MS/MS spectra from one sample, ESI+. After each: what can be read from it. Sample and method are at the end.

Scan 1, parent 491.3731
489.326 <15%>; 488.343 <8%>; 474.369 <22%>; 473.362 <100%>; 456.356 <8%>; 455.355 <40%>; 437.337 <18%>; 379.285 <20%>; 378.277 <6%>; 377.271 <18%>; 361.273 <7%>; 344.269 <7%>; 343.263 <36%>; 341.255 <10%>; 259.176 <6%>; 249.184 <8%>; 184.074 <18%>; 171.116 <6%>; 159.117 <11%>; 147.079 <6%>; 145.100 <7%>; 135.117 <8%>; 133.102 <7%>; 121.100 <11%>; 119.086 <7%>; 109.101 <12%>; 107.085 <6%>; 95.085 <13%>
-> Composition C30H51O5+; not identified further. Retention 9.0 min.
Peak assignments: 95.085 = C7H11+; 107.085 = C8H11+; 109.101 = C8H13+; 119.086 = C9H11+; 133.102 = C10H13+; 135.117 = C10H15+; 159.117 = C12H15+; 249.184 = C16H25O2+; 343.263 = C23H35O2+; 361.273 = C23H37O3+; 379.285 = C23H39O4+; 473.362 = C30H49O4+ (H2O lost); 474.369 = C30H50O4+•

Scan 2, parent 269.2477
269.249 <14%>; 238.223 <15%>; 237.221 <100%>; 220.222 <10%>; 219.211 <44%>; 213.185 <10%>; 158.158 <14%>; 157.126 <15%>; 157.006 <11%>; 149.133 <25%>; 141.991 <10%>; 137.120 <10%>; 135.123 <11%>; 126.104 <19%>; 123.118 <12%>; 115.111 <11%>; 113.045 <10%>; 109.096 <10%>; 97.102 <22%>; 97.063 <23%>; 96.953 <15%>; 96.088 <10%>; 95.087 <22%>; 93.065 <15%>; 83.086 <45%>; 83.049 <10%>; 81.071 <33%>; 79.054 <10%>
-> Composition C17H33O2+; not identified further. Retention 9.1 min.
Peak assignments: 79.054 = C6H7+; 81.071 = C6H9+; 83.049 = C5H7O+; 83.086 = C6H11+; 97.102 = C7H13+; 123.118 = C9H15+; 213.185 = C13H25O2+ (C4H8 lost); 219.211 = C16H27+ (CH6O2 lost); 237.221 = C16H29O+ (CH4O lost); 269.249 = C17H33O2+ precursor

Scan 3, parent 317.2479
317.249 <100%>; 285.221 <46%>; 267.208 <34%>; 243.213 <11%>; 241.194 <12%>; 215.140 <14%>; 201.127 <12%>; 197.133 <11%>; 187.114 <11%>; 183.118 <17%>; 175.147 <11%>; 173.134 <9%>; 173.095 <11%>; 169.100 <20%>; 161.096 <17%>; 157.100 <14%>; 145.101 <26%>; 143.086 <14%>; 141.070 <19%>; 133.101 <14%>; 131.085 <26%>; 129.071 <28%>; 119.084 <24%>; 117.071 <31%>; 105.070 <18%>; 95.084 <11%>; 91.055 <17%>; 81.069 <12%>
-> Composition C21H33O2+; not identified further. Class: Fatty Acyls. Retention 9.3 min.
Peak assignments: 91.055 = C7H7+; 105.070 = C8H9+; 117.071 = C9H9+; 129.071 = C10H9+; 131.085 = C10H11+; 133.101 = C10H13+; 141.070 = C11H9+; 143.086 = C11H11+; 145.101 = C11H13+; 161.096 = C11H13O+; 173.095 = C12H13O+; 201.127 = C14H17O+; 285.221 = C20H29O+ (CH4O lost); 317.249 = C21H33O2+ precursor

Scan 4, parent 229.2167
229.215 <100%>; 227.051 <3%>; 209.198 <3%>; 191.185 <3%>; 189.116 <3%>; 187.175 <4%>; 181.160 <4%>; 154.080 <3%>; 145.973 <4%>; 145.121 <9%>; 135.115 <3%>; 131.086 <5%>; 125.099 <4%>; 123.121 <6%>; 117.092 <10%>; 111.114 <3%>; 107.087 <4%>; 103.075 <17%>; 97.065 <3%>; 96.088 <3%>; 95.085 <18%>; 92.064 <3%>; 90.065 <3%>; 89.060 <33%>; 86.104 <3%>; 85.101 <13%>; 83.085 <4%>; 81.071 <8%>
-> Composition C14H29O2+; not identified further. Class: Fatty Acyls. Retention 9.5 min.
Structure candidates for C14H28O2 [M+H]+, most likely first: Ethyl dodecanoate, CCCCCCCCCCCC(=O)OCC, p=23%; Methyl tridecanoate, CCCCCCCCCCCCC(=O)OC, p=7%; something else, p=70%
Peak assignments: 81.071 = C6H9+; 83.085 = C6H11+; 85.101 = C6H13+; 95.085 = C7H11+; 97.065 = C6H9O+; 103.075 = C5H11O2+; 229.215 = C14H29O2+ precursor

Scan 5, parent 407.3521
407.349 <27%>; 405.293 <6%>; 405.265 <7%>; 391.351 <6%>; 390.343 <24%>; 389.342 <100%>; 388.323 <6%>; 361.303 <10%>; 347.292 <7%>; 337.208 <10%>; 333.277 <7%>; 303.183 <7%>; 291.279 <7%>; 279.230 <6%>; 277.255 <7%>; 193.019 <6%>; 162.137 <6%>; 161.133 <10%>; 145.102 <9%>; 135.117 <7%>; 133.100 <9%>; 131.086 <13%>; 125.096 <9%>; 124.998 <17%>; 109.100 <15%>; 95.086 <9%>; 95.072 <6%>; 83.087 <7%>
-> Composition C26H47O3+; not identified further. Retention 9.6 min.
Peak assignments: 95.086 = C7H11+; 109.100 = C8H13+; 125.096 = C8H13O+; 131.086 = C10H11+; 135.117 = C10H15+; 145.102 = C11H13+; 161.133 = C12H17+; 389.342 = C26H45O2+ (H2O lost); 407.349 = C26H47O3+ precursor

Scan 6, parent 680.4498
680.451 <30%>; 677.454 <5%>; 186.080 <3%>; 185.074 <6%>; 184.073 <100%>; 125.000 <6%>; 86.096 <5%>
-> Composition C34H67NO10P+; not identified further. Class: Glycerophospholipids. Retention 9.7 min.
Peak assignments: 86.096 = C5H12N+; 125.000 = C2H6O4P+; 184.073 = C5H15NO4P+; 680.451 = C34H67NO10P+ precursor

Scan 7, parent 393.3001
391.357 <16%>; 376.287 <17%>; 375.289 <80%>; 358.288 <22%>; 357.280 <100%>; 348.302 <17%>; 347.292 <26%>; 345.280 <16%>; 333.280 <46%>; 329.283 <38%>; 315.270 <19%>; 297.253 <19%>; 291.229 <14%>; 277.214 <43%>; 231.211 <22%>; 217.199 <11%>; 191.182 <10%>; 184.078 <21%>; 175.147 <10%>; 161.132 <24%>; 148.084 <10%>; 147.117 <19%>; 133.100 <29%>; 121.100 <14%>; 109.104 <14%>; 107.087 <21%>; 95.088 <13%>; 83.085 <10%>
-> Composition C24H41O4+; not identified further. Retention 9.7 min.
Peak assignments: 147.117 = C11H15+; 161.132 = C12H17+; 231.211 = C17H27+; 329.283 = C23H37O+ (CH2O2 + H2O lost); 333.280 = C22H37O2+ (C2H4O2 lost); 345.280 = C23H37O2+ (CH4O2 lost); 348.302 = C23H40O2+•; 357.280 = C24H37O2+ (2 H2O lost); 358.288 = C24H38O2+•; 375.289 = C24H39O3+ (H2O lost)

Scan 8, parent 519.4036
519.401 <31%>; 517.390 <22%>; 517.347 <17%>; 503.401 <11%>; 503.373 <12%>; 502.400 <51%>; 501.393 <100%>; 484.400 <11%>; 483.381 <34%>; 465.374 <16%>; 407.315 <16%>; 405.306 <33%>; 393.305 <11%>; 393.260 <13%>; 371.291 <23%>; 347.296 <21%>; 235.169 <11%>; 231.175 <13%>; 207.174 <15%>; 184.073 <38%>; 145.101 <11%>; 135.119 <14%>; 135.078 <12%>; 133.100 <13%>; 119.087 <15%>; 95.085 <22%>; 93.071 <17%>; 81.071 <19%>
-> Unknown. Retention 9.7 min.

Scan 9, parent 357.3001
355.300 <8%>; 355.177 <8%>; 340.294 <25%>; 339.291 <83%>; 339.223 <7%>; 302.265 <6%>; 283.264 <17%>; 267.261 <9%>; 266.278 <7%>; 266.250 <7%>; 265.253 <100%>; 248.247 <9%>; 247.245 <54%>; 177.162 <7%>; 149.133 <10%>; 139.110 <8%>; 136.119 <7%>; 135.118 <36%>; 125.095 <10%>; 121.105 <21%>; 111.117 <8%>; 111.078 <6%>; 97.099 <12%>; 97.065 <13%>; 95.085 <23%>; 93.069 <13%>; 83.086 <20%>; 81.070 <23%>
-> C21H41O4+; most likely C21H40O4 as [M+H]+. No structure assigned. Class: Glycerolipids. Retention 10.1 min.
Peak assignments: 81.070 = C6H9+; 83.086 = C6H11+; 93.069 = C7H9+; 97.065 = C6H9O+; 111.117 = C8H15+; 135.118 = C10H15+; 149.133 = C11H17+; 265.253 = C18H33O+ (C3H8O3 lost); 283.264 = C18H35O2+ (C3H6O2 lost); 339.291 = C21H39O3+ (H2O lost)

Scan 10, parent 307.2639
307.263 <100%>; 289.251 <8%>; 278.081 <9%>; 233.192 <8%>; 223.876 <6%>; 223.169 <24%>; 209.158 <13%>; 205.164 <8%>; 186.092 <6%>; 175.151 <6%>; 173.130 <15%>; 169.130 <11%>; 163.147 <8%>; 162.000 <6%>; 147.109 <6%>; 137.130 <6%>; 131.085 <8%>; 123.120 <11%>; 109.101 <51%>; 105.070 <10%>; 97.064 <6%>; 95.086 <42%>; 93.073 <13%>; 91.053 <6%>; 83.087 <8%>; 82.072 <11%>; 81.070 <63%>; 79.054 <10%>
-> Composition C20H35O2+; not identified further. Retention 10.4 min.
Peak assignments: 79.054 = C6H7+; 81.070 = C6H9+; 95.086 = C7H11+; 105.070 = C8H9+; 109.101 = C8H13+; 131.085 = C10H11+; 223.169 = C14H23O2+ (C6H12 lost); 307.263 = C20H35O2+ precursor

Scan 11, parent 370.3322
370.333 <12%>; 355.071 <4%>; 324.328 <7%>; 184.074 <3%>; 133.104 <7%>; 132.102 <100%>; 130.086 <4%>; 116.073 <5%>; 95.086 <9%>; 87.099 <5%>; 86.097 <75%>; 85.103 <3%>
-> C22H44NO3+; most likely C22H43NO3 as [M+H]+. No structure assigned. Class: Carboxylic acids and derivatives. Retention 10.5 min.
Structure candidates for C22H43NO3 [M+H]+, most likely first: Leu-C16:0, CCCCCCCCCCCCCCCC(=O)NC(CC(C)C)C(=O)O, p=39%; N-Palmitoyl isoleucine, CCCCCCCCCCCCCCCC(=O)NC(C(=O)O)C(C)CC, p=15%; something else, p=46%
Peak assignments: 86.097 = C5H12N+; 95.086 = C7H11+; 132.102 = C6H14NO2+; 324.328 = C21H42NO+ (CH2O2 lost); 370.333 = C22H44NO3+ precursor

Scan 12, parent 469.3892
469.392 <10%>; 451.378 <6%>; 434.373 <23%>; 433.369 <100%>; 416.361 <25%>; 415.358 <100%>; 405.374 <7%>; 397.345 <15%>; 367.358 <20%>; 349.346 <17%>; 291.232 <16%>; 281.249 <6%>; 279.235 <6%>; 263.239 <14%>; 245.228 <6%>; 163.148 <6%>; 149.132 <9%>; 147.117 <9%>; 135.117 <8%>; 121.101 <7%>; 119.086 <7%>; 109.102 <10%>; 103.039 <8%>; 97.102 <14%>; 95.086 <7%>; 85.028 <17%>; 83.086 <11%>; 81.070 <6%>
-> Ion formula probably C28H53O5+. Retention 10.6 min.
Peak assignments: 81.070 = C6H9+; 83.086 = C6H11+; 85.028 = C4H5O2+; 95.086 = C7H11+; 97.102 = C7H13+; 103.039 = C4H7O3+; 109.102 = C8H13+; 119.086 = C9H11+; 121.101 = C9H13+; 135.117 = C10H15+; 147.117 = C11H15+; 149.132 = C11H17+; 163.148 = C12H19+; 349.346 = C24H45O+; 367.358 = C24H47O2+; 405.374 = C27H49O2+ (CH2O2 + H2O lost); 415.358 = C28H47O2+ (3 H2O lost); 433.369 = C28H49O3+ (2 H2O lost); 451.378 = C28H51O4+ (H2O lost); 469.392 = C28H53O5+ precursor

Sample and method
Source: Homo sapiens
MS platform: maXis 4G
Preparation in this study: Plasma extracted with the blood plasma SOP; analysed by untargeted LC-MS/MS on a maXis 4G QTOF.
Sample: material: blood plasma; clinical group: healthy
Dataset: Nobel twin study blood plasma
